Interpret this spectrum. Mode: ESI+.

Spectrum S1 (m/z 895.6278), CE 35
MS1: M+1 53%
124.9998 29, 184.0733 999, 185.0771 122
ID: Unassigned. Elutes at 572 s.

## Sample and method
MS platform: Thermo Orbitrap Exploris 480
This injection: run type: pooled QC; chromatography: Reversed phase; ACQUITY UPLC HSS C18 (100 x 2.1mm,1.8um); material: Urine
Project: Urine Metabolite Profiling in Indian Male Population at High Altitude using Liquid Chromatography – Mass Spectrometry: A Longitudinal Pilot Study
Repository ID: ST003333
